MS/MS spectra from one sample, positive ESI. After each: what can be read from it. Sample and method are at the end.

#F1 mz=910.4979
70.0648:999[C4H8N+] 72.0802:61[C4H10N+] 84.0440:42[C4H6NO+] 86.0959:394[C5H12N+] 120.0801:101[C8H10N+] 143.1168:26 169.0965:21 169.1326:397[C9H17N2O+] 197.1274:23 229.1530:318[C11H21N2O3+] 231.1117:114[C13H15N2O2+] 243.1114:26 259.1060:243[C14H15N2O3+] 288.1317:74[C15H18N3O3+] 316.1278:122 345.1522:23 373.1471:81 425.2742:81 458.2381:99 486.2307:218 583.2794:46 654.3555:38 682.3499:43
Interpretation: C45H68N9O11+; most likely C45H67N9O11 as [M+H]+. No structure assigned. Class: Polypeptides. (p = 0.92). Elutes at 5.5 min.

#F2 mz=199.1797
68.0570:48 71.0829:47 72.0440:93[C3H6NO+ (C8H17N lost)] 74.0960:999[C4H12N+ (C7H11NO lost)] 83.0850:71[C6H11+ (C5H12N2O lost)] 100.0751:217[C5H10NO+ (C6H13N lost)] 199.1796:364[C11H23N2O+ (precursor)]
Interpretation: C11H23N2O+; most likely C11H22N2O as [M+H]+. No structure assigned. Class: Organic carbonic acids and derivatives. (p = 0.96). Elutes at 5.8 min.
Chance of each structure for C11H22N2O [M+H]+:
  3-cyclohexyl-1,1-diethylurea, CCN(CC)C(=O)NC1CCCCC1: 20%
  none of these: 80%

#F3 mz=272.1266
55.0540:91 70.0645:53 83.9539:56 83.9588:56 115.0533:262[C9H7+ (C7H11NO3 lost)] 135.0435:382[C8H7O2+ (C8H11NO lost)] 143.0483:193[C10H7O+ (C6H11NO2 lost)] 171.0427:141[C11H7O2+ (C5H11NO lost)] 173.0595:79[C11H9O2+ (C5H9NO lost)] 201.0538:832[C12H9O3+ (C4H9N lost)] 272.1266:999[C16H18NO3+ (precursor)]
Interpretation: Tentative: Piperyline (C16H17NO3, [M+H]+), O=C(C=CC=Cc1ccc2c(c1)OCO2)N1CCCC1, or a close isomer. Elutes at 5.9 min.

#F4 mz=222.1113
56.0523:36 58.0650:472[C3H8N+ (C9H8O3 lost)] 59.0729:64 91.0634:270 107.0485:98[C7H7O+ (C5H9NO2 lost)] 108.1251:43 118.0404:234[C8H6O+•] 119.0485:586[C8H7O+ (C4H9NO2 lost)] 135.0434:395[C8H7O2+ (C4H9NO lost)] 163.0381:159[C9H7O3+ (C3H9N lost)] 178.1219:304[C11H16NO+ (CO2 lost)] 213.9325:50 222.1109:999[C12H16NO3+ (precursor)]
Interpretation: The ion is C12H16NO3+. (p = 1.00). Elutes at 6.0 min.

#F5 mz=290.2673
56.0494:101[C3H6N+] 57.0698:88[C4H9+] 58.0650:68[C3H8N+] 60.0442:19[C2H6NO+] 71.0852:44[C5H11+] 74.0596:111[C3H8NO+] 85.1006:17[C6H13+] 86.0597:15 88.0752:347[C4H10NO+] 104.0700:8 118.0855:61[C5H12NO2+ (C11H24O lost)] 122.0805:64[C4H12NO3+ (C12H24 lost)] 242.2462:390[C15H32NO+ (CH4O2 lost)] 272.2568:23[C16H34NO2+ (H2O lost)] 290.2671:999[C16H36NO3+ (precursor)]
Interpretation: The ion is C16H36NO3+. (p = 0.99). Elutes at 6.1 min.

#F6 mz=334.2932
56.0493:27[C3H6N+] 57.0698:50[C4H9+] 58.0650:64[C3H8N+] 60.0442:21[C2H6NO+] 71.0851:20[C5H11+] 72.0803:16[C4H10N+] 74.0596:41[C3H8NO+] 85.1008:6 86.0597:38[C4H8NO+] 87.0439:7 88.0752:288[C4H10NO+] 100.0750:21[C5H10NO+] 104.0698:38[C4H10NO2+] 118.0854:8 130.0692:7 132.1011:85[C6H14NO2+] 162.1116:24[C7H16NO3+ (C11H24O lost)] 166.1062:26[C6H16NO4+ (C12H24 lost)] 242.2464:267[C15H32NO+ (C3H8O3 lost)] 254.2464:7 286.2717:95[C17H36NO2+ (CH4O2 lost)] 288.8769:9 316.2827:13[C18H38NO3+ (H2O lost)] 334.2928:999[C18H40NO4+ (precursor)]
Interpretation: The ion is C18H40NO4+. (p = 0.99). Elutes at 6.1 min.

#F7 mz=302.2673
57.0671:17 57.0697:114[C4H9+] 70.0647:104[C4H8N+] 71.0851:41[C5H11+] 73.0279:256[C3H5O2+] 74.0637:18 88.0751:143[C4H10NO+] 102.0907:73[C5H12NO+] 114.0942:18 196.9306:20 212.2363:22[C14H30N+ (C3H6O3 lost)] 230.2466:105[C14H32NO+ (C3H4O2 lost)] 256.2616:216[C16H34NO+ (CH2O2 lost)] 302.2670:999[C17H36NO3+ (precursor)]
Interpretation: C17H36NO3+; most likely C17H35NO3 as [M+H]+. No structure assigned. (p = 0.75). Elutes at 6.1 min.

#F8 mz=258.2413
57.0698:145[C4H9+] 58.0650:50[C3H8N+] 71.0851:49[C5H11+ (C10H21NO2 lost)] 72.0803:44[C4H10N+ (C11H22O2 lost)] 73.0280:442[C3H5O2+ (C12H27N lost)] 90.1212:33 151.9200:28 212.2360:375[C14H30N+ (CH2O2 lost)] 214.0098:27 219.1085:27 225.8845:42 258.2412:999[C15H32NO2+ (precursor)]
Interpretation: C15H32NO2+; most likely C15H31NO2 as [M+H]+. No structure assigned. (p = 0.84). Elutes at 6.1 min.

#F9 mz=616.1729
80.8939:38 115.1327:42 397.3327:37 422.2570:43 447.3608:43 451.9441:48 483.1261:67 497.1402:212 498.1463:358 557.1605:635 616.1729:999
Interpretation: Not annotated. Elutes at 6.2 min.

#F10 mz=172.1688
57.0697:102[C4H9+ (C6H13NO lost)] 60.0442:141[C2H6NO+ (C8H16 lost)] 72.0441:34[C3H6NO+ (C7H16 lost)] 74.0957:28[C4H12N+ (C6H10O lost)] 89.0704:64 89.9391:37 116.1063:207[C6H14NO+ (C4H8 lost)] 130.1584:180[C8H20N+ (C2H2O lost)] 131.9294:46 148.9762:84 172.1684:999[C10H22NO+ (precursor)]
Interpretation: C10H22NO+; most likely C10H21NO as [M+H]+. No structure assigned. (p = 0.98). Elutes at 6.2 min.
Chance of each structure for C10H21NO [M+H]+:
  N,N-Dibutylacetamide, CCCCN(CCCC)C(C)=O: 50%
  none of these: 50%

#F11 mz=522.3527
60.0806:46[C3H10N+] 71.0725:21 86.0959:240[C5H12N+] 104.1063:30 124.9991:162[C2H6O4P+] 184.0724:999[C5H15NO4P+] 522.3535:37[C26H53NO7P+ (precursor)]
Interpretation: [M+H]+ of LPC 18:1, C26H52NO7P (rule-based lipid annotation). Elutes at 6.2 min.

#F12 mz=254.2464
55.0542:150[C4H7+ (C12H25NO lost)] 56.0495:171[C3H6N+ (C13H26O lost)] 57.0333:18 57.0699:63[C4H9+ (C12H23NO lost)] 58.0286:18[C2H4NO+ (C14H28 lost)] 60.0442:22[C2H6NO+ (C14H26 lost)] 67.0540:115[C5H7+ (C11H25NO lost)] 69.0696:133[C5H9+ (C11H23NO lost)] 70.0649:15[C4H8N+ (C12H24O lost)] 71.0850:20[C5H11+ (C11H21NO lost)] 72.0441:15[C3H6NO+ (C13H26 lost)] 79.0536:53[C6H7+ (C10H25NO lost)] 81.0695:92[C6H9+ (C10H23NO lost)] 82.0648:61[C5H8N+ (C11H24O lost)] 83.0486:18[C5H7O+ (C11H25N lost)] 83.0852:78[C6H11+ (C10H21NO lost)] 86.0595:28[C4H8NO+ (C12H24 lost)] 93.0694:32[C7H9+ (C9H23NO lost)] 95.0850:67[C7H11+ (C9H21NO lost)] 96.0802:18[C6H10N+ (C10H22O lost)] 97.0643:16 97.1005:38[C7H13+ (C9H19NO lost)] 107.0851:28[C8H11+ (C8H21NO lost)] 121.1008:17[C9H13+ (C7H19NO lost)] 183.1737:14 224.2356:121[C15H30N+ (CH2O lost)] 236.2359:97[C16H30N+ (H2O lost)] 254.2462:999[C16H32NO+ (precursor)]
Interpretation: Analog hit: SPB 18:1;O2 | [M+H-H2O]+ | delta -28.0313 | -C2H4. Ion formula C16H32NO+. The link is tentative. Elutes at 6.2 min.

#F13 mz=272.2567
55.0542:141[C4H7+] 56.0494:181[C3H6N+] 57.0698:116[C4H9+] 58.0650:737[C3H8N+] 59.0684:109 60.0442:24 62.0598:90[C2H8NO+] 67.0539:122[C5H7+] 69.0695:113[C5H9+] 71.0852:45[C5H11+] 79.0537:59[C6H7+ (C10H27NO2 lost)] 81.0694:83[C6H9+ (C10H25NO2 lost)] 82.0645:50[C5H8N+ (C11H26O2 lost)] 83.0486:24 83.0850:67[C6H11+ (C10H23NO2 lost)] 93.0693:48[C7H9+ (C9H25NO2 lost)] 95.0850:70[C7H11+ (C9H23NO2 lost)] 97.1009:37 107.0847:29 109.1004:26 183.1732:24 212.2360:25 224.2359:110[C15H30N+ (CH4O2 lost)] 230.2464:580[C14H32NO+ (C2H2O lost)] 231.2498:739 236.2356:77[C16H30N+ (2 H2O lost)] 254.2461:999[C16H32NO+ (H2O lost)] 272.2567:26[C16H34NO2+ (precursor)]
Interpretation: C16H34NO2+; most likely C16H33NO2 as [M+H]+. No structure assigned. (p = 0.92). Elutes at 6.2 min.
Chance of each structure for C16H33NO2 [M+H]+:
  3-dehydrohexadecasphinganine, CCCCCCCCCCCCCC(=O)C(N)CO: 15%
  none of these: 85%

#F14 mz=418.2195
69.0331:97[C4H5O+] 79.0538:22 83.0485:26 85.0281:22 91.0661:23 93.0693:141[C7H9+] 105.0693:999[C8H9+] 111.0433:39 121.0641:296[C8H9O+] 129.0536:49 147.0641:29 267.1197:44[C13H16N4NaO+ (C9H13NO lost)] 387.1756:68[C21H24N4NaO2+ (CH5N lost)]
Interpretation: Formula only (level 4): C22H29N5O2, [M+Na]+. Elutes at 6.2 min.

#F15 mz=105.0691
53.0386:17[C4H5+ (C4H4 lost)] 77.0381:14[C6H5+ (C2H4 lost)] 79.0538:194[C6H7+ (C2H2 lost)] 95.0486:50 103.0536:103 105.0693:999[C8H9+ (precursor)]
Interpretation: The ion is C8H9+. (p = 1.00). Elutes at 6.3 min.

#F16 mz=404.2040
57.0334:28 69.0331:129[C4H5O+] 79.0537:20 81.0331:20 83.0487:35 85.0278:29 91.0535:30 93.0694:152[C7H9+] 105.0693:999[C8H9+] 111.0432:27 119.0485:29 121.0641:408[C8H9O+] 129.0540:48[C6H9O3+] 147.0645:54[C6H11O4+] 267.1206:46[C14H19O5+ (C8H11NO lost)] 387.1765:31
Interpretation: C22H30NO6+; most likely C22H26O6 as [M+NH4]+. No structure assigned. (p = 0.97). Elutes at 6.3 min.
Chance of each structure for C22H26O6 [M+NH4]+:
  Cc1ccc(C2OC3COC(c4ccc(C)cc4)OC3C(C(O)CO)O2)cc1: 47%
  Cc1ccc(C2OCC(C(O)C(O)C3COC(c4ccc(C)cc4)O3)O2)cc1: 9%
  Cc1ccccc1C1OC2COC(c3ccccc3C)OC2C(C(O)CO)O1: 4%
  Cc1ccc(C2OCC(C3OC(c4ccc(C)cc4)OC3C(O)CO)O2)cc1: 3%
  none of these: 37%

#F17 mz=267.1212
55.0179:148[C3H3O+] 57.0334:260[C3H5O+] 61.0283:107[C2H5O2+] 63.0033:56 69.0331:714[C4H5O+ (C10H14O4 lost)] 69.8882:56 71.0489:61[C4H7O+ (C10H12O4 lost)] 73.0281:82[C3H5O2+ (C11H14O3 lost)] 83.0487:160[C5H7O+ (C9H12O4 lost)] 85.0278:169[C4H5O2+ (C10H14O3 lost)] 87.0437:68[C4H7O2+ (C10H12O3 lost)] 91.0383:132[C3H7O3+ (C11H12O2 lost)] 91.0625:101 93.0694:480[C7H9+ (C7H10O5 lost)] 99.0434:395[C5H7O2+ (C9H12O3 lost)] 108.9649:64 111.0433:147[C6H7O2+ (C8H12O3 lost)] 111.9843:81 117.0539:67[C5H9O3+ (C9H10O2 lost)] 121.0640:999[C8H9O+ (C6H10O4 lost)] 129.0540:199[C6H9O3+ (C8H10O2 lost)] 147.0646:126[C6H11O4+ (C8H8O lost)] 220.9043:117 265.0791:73
Interpretation: The ion is C14H19O5+. (p = 1.00). Elutes at 6.4 min.
Chance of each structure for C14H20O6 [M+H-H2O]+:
  Cc1ccc(C2OC(CO)C(O)C(C(O)CO)O2)cc1: 6%
  Cc1ccc(C2OCC(O)C(C(O)C(O)CO)O2)cc1: 6%
  none of these: 88%

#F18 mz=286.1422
69.0695:86[C5H9+] 84.0801:35[C5H10N+ tetrahydropyridinium (piperidine type)] 86.0960:31[C5H12N+ from *N1CCCCC1] 112.0750:76[C6H10NO+ from *C(=O)N1CCCCC1] 115.0536:262[C9H7+ (C8H13NO3 lost)] 135.0433:300[C8H7O2+ (C9H13NO lost)] 143.0484:189[C10H7O+ (C7H13NO2 lost)] 151.0983:33 159.0431:47[C10H7O2+ (C7H13NO lost)] 171.0429:135[C11H7O2+ (C6H13NO lost)] 173.0588:61[C11H9O2+ from *C=CC=Cc1ccc2c(c1)OCO2] 201.0534:999[C12H9O3+ from *C(=O)C=CC=Cc1ccc2c(c1)OCO2] 286.1418:938[C17H20NO3+ (precursor)]
Interpretation: Neutral formula C17H19NO3 ([M+H]+); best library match Piperine, SMILES O=C(C=CC=Cc1ccc2c(c1)OCO2)N1CCCCC1. Elutes at 6.4 min.

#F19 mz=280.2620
55.0542:211[C4H7+] 56.0494:182[C3H6N+] 57.0697:22[C4H9+] 58.0286:19[C2H4NO+] 60.0442:26[C2H6NO+] 67.0539:118[C5H7+] 69.0696:117[C5H9+] 79.0538:55[C6H7+] 80.0489:14[C5H6N+] 81.0694:115[C6H9+ (C12H25NO lost)] 81.0739:15 82.0647:66[C5H8N+ (C13H26O lost)] 83.0484:12[C5H7O+ (C13H27N lost)] 83.0851:62[C6H11+ (C12H23NO lost)] 86.0595:26[C4H8NO+ (C14H26 lost)] 91.0640:14 93.0694:50[C7H9+ (C11H25NO lost)] 95.0850:97[C7H11+ (C11H23NO lost)] 96.0801:33[C6H10N+ (C12H24O lost)] 97.1004:13[C7H13+ (C11H21NO lost)] 107.0851:26[C8H11+ (C10H23NO lost)] 109.1004:48[C8H13+ (C10H21NO lost)] 121.1006:26[C9H13+ (C9H21NO lost)] 135.1156:13[C10H15+ (C8H19NO lost)] 219.0556:11 250.2508:71[C17H32N+ (CH2O lost)] 262.2510:63[C18H32N+ (H2O lost)] 280.2617:999[C18H34NO+ (precursor)]
Interpretation: The ion is C18H34NO+. (p = 0.99). Elutes at 6.4 min.

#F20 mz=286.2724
55.0542:120[C4H7+] 56.0494:156[C3H6N+] 57.0698:57[C4H9+] 58.0287:35 60.0443:23 67.0540:78[C5H7+] 69.0694:103[C5H9+] 71.0852:37 79.0538:44[C6H7+] 81.0695:85[C6H9+] 82.0647:51[C5H8N+] 83.0849:63[C6H11+] 86.0596:21 93.0694:35 95.0847:65[C7H11+ (C10H25NO2 lost)] 96.0801:28 97.1006:32 107.0847:26 109.1004:21 115.0535:22 117.9590:27 201.0542:74 211.8816:22 238.2512:93[C16H32N+ (CH4O2 lost)] 250.2508:63[C17H32N+ (2 H2O lost)] 262.8911:27 263.8879:29 268.2617:999[C17H34NO+ (H2O lost)]
Interpretation: C17H36NO2+; most likely C17H35NO2 as [M+H]+. No structure assigned. (p = 0.94). Elutes at 6.5 min.

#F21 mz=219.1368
53.0022:30 57.0698:999[C4H9+ (C10H10O2 lost)] 107.0483:38 107.1226:23 108.8701:22 135.0799:96[C9H11O+ (C5H8O lost)] 153.9357:31 163.0744:481[C10H11O2+ (C4H8 lost)] 213.0764:26 219.1360:266[C14H19O2+ (precursor)]
Interpretation: The ion is C14H19O2+. (p = 0.99). Elutes at 6.5 min.

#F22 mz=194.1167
53.9246:29 58.0650:166[C3H8N+ (C8H8O2 lost)] 66.9185:30 107.0484:135[C7H7O+ (C4H9NO lost)] 114.1007:34 128.9625:33 134.0592:37[C8H8NO+ (C3H8O lost)] 135.0433:612[C8H7O2+ (C3H9N lost)] 149.0584:42[C9H9O2+ (C2H7N lost)] 151.0620:156[C8H9NO2+•] 166.0854:197[C9H12NO2+ (C2H4 lost)] 179.0928:115[C10H13NO2+•] 194.1163:999[C11H16NO2+ (precursor)]
Interpretation: The ion is C11H16NO2+. (p = 1.00). Elutes at 6.5 min.
Chance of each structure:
  Ethyl 4-(dimethylamino)benzoate, CCOC(=O)c1ccc(N(C)C)cc1 as [M+H]+: 23%
  2-ethoxy-4-[1-hydroxy-2-(methylamino)ethyl]phenol, CCOc1cc(C(O)CNC)ccc1O as [M+H-H2O]+: 7%
  none of these: 70%

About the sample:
Organism: Homo sapiens
Acquired on: Q Exactive
Treatment: before Trikafta
Clinical group: cystic fibrosis
Dataset: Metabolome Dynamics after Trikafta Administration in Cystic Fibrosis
Tags: Cystic fibrosis, TRIKAFTA
Accession: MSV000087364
